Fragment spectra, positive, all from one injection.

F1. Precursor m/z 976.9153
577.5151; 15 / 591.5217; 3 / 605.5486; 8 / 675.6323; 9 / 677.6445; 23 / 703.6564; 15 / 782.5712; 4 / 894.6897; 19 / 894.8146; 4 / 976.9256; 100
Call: Ion formula probably C62H122NO6+. Retention time: 11.8 min.
Assigned peaks: 976.9256 C62H122NO6+ (precursor); 703.6564 C46H87O4+; 677.6445 C44H85O4+; 675.6323 C44H83O4+; 605.5486 C39H73O4+; 591.5217 C37H69NO4+•

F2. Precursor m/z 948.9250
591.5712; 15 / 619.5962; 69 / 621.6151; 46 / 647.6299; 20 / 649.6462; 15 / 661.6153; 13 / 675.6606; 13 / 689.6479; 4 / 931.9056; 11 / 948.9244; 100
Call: Level 3: C61H118O5 | [M+NH4]+ | TG O-58:1 or isomer. Compound class: ether triacylglycerol. Retention time: 12.2 min.
Assigned peaks: 948.9244 C61H122NO5+ (precursor); 649.6462 C43H85O3+; 621.6151 C41H81O3+; 591.5712 C39H75O3+

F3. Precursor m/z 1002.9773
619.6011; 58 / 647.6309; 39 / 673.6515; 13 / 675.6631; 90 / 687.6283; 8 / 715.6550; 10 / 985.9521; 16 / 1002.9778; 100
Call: Ion C65H128NO5+, likely [M+NH4]+ of C65H124O5; structure open. Class: Glycerolipids. (p = 0.93). Retention time: 12.5 min.
Assigned peaks: 1002.9778 C65H128NO5+ (precursor); 985.9521 C65H125O5+; 675.6631 C45H87O3+; 673.6515 C45H85O3+; 647.6309 C43H83O3+; 619.6011 C41H79O3+

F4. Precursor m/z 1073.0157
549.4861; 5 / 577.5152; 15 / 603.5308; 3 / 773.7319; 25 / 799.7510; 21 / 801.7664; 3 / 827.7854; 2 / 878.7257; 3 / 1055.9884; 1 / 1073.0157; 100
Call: Ion formula C69H134NO6+; adduct and structure open. Class: Glycerolipids. (p = 0.94). Retention time: 12.7 min.
Assigned peaks: 1073.0157 C69H134NO6+ (precursor); 1055.9884 C69H131O6+; 827.7854 C55H103O4+; 801.7664 C53H101O4+; 799.7510 C53H99O4+; 773.7319 C50H95NO4+•

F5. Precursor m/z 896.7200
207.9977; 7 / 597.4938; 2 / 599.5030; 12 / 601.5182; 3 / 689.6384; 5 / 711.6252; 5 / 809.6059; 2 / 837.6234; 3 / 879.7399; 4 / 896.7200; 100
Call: No confident match or formula. Retention time: 13.0 min.

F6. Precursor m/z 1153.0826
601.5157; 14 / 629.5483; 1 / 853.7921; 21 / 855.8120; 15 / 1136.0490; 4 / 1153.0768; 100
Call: Ion formula C75H142NO6+; adduct and structure open. (p = 0.98). Retention time: 13.3 min.
Assigned peaks: 1153.0768 C75H142NO6+ (precursor); 855.8120 C57H107O4+; 853.7921 C56H103NO4+•

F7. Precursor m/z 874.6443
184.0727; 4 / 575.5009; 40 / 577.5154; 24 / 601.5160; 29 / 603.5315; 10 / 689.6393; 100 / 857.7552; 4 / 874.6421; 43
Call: Ion formula C48H93NO10P+; adduct and structure open. Class: Glycerophospholipids. (p = 0.98). Retention time: 15.1 min.
Assigned peaks: 601.5160 C39H69O4+; 575.5009 C37H67O4+; 184.0727 C5H15NO4P+

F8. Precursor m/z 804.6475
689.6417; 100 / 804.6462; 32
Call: Ion formula C45H91NO8P+; adduct and structure open. Class: Glycerophospholipids. (p = 1.00). Retention time: 16.0 min.

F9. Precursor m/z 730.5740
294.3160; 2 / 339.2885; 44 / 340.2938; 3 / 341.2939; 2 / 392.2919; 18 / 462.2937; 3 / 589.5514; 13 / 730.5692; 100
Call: PE O-36:2, C41H80NO7P, [M+H]+ (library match). Retention time: 16.9 min.
Assigned peaks: 730.5692 C41H81NO7P+ (precursor); 392.2919 C20H43NO4P+; 339.2885 C21H39O3+; 294.3160 C20H40N+

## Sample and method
Organism or sample type: Mus musculus
Study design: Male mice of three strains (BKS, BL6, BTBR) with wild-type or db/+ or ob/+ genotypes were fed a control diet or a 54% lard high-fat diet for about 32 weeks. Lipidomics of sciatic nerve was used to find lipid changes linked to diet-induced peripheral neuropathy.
Material: sciatic nerve
Genotype: db/+ heterozygote
Method: QTOF positive mode
Time: 36 weeks of age
Strain: BL6 (C57BL/6J)
Treatment: high-fat diet (54% kcal lard)
Dataset: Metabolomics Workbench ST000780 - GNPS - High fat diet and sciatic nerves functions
